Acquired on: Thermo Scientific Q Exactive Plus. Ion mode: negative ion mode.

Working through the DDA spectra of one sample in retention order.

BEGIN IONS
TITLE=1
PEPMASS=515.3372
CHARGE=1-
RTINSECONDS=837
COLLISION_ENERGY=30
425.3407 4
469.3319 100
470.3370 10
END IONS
The ion is C31H47O6-. Likely class: Prenol lipids. Confidence 1.00.
Peak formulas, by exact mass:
425.3407 = C29H45O2-
469.3319 = C30H45O4-

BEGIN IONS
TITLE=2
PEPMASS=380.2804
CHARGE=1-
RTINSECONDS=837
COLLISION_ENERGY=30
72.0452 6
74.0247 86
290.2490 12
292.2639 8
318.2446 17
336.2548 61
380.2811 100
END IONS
Likely formula C22H39NO4 ([M-H]-, ion C22H38NO4-). Likely class: Carboxylic acids and derivatives. Confidence 0.99.
Peak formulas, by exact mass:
72.0452 = C3H6NO-
74.0247 = C2H4NO2-
290.2490 = C19H32NO-
292.2639 = C19H34NO-
318.2446 = C20H32NO2-
336.2548 = C20H34NO3-
380.2811 = precursor

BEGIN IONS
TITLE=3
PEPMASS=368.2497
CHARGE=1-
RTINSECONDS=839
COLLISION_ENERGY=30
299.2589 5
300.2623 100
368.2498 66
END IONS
Unknown.

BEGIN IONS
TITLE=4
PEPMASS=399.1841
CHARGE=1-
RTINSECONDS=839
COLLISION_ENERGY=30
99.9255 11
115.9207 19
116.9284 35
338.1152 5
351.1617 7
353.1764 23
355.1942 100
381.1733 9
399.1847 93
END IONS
Unknown.

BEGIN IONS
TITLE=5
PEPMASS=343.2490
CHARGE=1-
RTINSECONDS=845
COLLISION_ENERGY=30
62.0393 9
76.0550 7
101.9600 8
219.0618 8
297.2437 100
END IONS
The ion is C19H35O5-. Confidence 1.00.
Peak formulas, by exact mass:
297.2437 = C18H33O3-

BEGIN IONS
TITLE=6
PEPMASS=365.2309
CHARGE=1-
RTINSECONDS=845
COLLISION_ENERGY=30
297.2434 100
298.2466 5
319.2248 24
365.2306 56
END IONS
The ion is C19H34NaO5-. Another ion of the same compound would help confirm this. Confidence 0.98.
Peak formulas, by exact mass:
297.2434 = C18H33O3-
319.2248 = C18H32NaO3-
365.2306 = precursor

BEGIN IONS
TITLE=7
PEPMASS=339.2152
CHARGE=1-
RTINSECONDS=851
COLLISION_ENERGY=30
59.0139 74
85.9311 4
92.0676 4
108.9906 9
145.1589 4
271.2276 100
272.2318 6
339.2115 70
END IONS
No annotation.

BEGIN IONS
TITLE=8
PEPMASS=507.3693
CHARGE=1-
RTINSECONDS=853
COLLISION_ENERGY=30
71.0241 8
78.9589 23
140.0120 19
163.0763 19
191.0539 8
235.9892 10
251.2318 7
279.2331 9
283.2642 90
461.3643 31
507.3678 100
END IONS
The ion is C30H51O6-. Confidence 1.00.
Peak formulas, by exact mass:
140.0120 = C6H4O4-•
163.0763 = C10H11O2-
279.2331 = C18H31O2-
283.2642 = C18H35O2-
461.3643 = C29H49O4-
507.3678 = precursor

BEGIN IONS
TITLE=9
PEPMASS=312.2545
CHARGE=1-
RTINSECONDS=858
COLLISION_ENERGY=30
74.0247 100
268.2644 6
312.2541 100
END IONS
N-palmitoylglycine, CCCCCCCCCCCCCCCC(=O)NCC(=O)O or a close isomer (C18H35NO3, [M-H]-). Likely class: Carboxylic acids and derivatives. Confidence 0.94.
Ranked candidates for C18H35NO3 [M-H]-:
0.94 N-palmitoylglycine, CCCCCCCCCCCCCCCC(=O)NCC(=O)O
0.06 none of these
Peak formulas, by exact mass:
74.0247 = C2H4NO2-
268.2644 = C17H34NO-
312.2541 = precursor

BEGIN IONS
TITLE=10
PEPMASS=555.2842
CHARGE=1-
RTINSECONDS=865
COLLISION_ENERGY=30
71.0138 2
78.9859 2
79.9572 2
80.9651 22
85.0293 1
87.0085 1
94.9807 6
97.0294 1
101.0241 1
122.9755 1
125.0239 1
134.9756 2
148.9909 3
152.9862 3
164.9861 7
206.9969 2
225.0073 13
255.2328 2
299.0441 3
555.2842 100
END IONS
The ion is C25H47O11S-. Likely class: Glycerolipids. Confidence 1.00.
Peak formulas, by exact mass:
71.0138 = C3H3O2-
78.9859 = CH3O2S-
80.9651 = HO3S-
85.0293 = C4H5O2-
87.0085 = C3H3O3-
94.9807 = CH3O3S-
97.0294 = C5H5O2-
101.0241 = C4H5O3-
122.9755 = C2H3O4S-
125.0239 = C6H5O3-
134.9756 = C3H3O4S-
148.9909 = C4H5O4S-
152.9862 = C3H5O5S-
164.9861 = C4H5O5S-
206.9969 = C6H7O6S-
225.0073 = C6H9O7S-
255.2328 = C16H31O2-
299.0441 = C9H15O9S-
555.2842 = precursor

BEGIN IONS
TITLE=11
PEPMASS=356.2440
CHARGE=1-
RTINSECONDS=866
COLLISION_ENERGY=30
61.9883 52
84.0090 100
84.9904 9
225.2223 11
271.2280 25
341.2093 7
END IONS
Level 4: C19H34NO5-.
Peak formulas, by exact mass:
84.0090 = C3H2NO2-
225.2223 = C15H29O-
271.2280 = C16H31O3-

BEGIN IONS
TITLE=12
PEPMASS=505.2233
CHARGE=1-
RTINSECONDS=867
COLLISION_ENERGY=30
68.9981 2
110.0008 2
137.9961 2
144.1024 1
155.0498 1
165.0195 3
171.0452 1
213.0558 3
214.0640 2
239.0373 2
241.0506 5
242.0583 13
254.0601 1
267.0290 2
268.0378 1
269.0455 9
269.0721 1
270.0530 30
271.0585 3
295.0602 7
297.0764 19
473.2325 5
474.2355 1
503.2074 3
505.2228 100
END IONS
Likely formula C30H34O7 ([M-H]-, ion C30H33O7-). Confidence 0.98.
Peak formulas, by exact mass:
68.9981 = C3HO2-
155.0498 = C11H7O-
165.0195 = C8H5O4-
171.0452 = C11H7O2-
213.0558 = C13H9O3-
241.0506 = C14H9O4-
242.0583 = C14H10O4-•
269.0455 = C15H9O5-
270.0530 = C15H10O5-•
295.0602 = C17H11O5-
297.0764 = C17H13O5-
505.2228 = precursor

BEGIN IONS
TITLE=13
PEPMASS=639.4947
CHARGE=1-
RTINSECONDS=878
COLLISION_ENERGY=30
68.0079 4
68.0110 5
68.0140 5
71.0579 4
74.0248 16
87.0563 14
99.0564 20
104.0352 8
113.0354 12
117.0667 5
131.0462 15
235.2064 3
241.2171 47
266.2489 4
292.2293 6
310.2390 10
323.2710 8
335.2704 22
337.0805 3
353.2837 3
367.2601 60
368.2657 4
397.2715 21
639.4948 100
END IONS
The ion is C36H67N2O7-. Confidence 1.00.
Peak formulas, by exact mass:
68.0140 = C3H2NO-
74.0248 = C2H4NO2-
87.0563 = C3H7N2O-
99.0564 = C4H7N2O-
104.0352 = C3H6NO3-
113.0354 = C4H5N2O2-
117.0667 = C4H9N2O2-
131.0462 = C4H7N2O3-
235.2064 = C16H27O-
241.2171 = C15H29O2-
266.2489 = C17H32NO-
310.2390 = C18H32NO3-
323.2710 = C19H35N2O2-
335.2704 = C20H35N2O2-
367.2601 = C20H35N2O4-
397.2715 = C21H37N2O5-
639.4948 = precursor

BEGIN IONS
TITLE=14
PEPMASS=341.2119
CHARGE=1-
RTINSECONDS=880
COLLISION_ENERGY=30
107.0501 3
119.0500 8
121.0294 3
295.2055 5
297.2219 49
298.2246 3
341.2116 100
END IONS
The ion is C22H29O3-. Confidence 0.99.
Peak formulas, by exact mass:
107.0501 = C7H7O-
119.0500 = C8H7O-
121.0294 = C7H5O2-
295.2055 = C21H27O-
297.2219 = C21H29O-
341.2116 = precursor

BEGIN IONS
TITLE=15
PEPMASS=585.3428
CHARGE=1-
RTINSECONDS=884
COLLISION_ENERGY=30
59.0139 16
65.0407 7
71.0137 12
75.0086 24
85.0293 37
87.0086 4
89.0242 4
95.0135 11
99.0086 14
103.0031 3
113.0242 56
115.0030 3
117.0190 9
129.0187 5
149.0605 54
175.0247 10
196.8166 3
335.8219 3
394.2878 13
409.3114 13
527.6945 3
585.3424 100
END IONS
Likely formula C34H50O8 ([M-H]-, ion C34H49O8-). Confidence 0.97.
Peak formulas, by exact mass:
59.0139 = C2H3O2-
71.0137 = C3H3O2-
75.0086 = C2H3O3-
85.0293 = C4H5O2-
87.0086 = C3H3O3-
89.0242 = C3H5O3-
95.0135 = C5H3O2-
99.0086 = C4H3O3-
103.0031 = C3H3O4-
113.0242 = C5H5O3-
115.0030 = C4H3O4-
117.0190 = C4H5O4-
129.0187 = C5H5O4-
149.0605 = C9H9O2-
175.0247 = C6H7O6-
394.2878 = C27H38O2-•
409.3114 = C28H41O2-
585.3424 = precursor

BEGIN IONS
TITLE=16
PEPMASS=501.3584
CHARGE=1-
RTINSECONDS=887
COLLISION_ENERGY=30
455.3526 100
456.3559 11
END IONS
The ion is C31H49O5-. Confidence 1.00.
Peak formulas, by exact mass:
455.3526 = C30H47O3-

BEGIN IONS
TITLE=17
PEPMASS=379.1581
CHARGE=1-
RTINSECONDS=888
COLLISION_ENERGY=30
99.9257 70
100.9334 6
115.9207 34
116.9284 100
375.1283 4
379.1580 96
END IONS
Unknown.

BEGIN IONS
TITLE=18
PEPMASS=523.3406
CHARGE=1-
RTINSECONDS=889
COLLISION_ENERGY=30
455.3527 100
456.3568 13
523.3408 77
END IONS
The ion is C31H48NaO5-. Another ion of the same compound would help confirm this. Confidence 0.98.
Peak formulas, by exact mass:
455.3527 = C30H47O3-
523.3408 = precursor
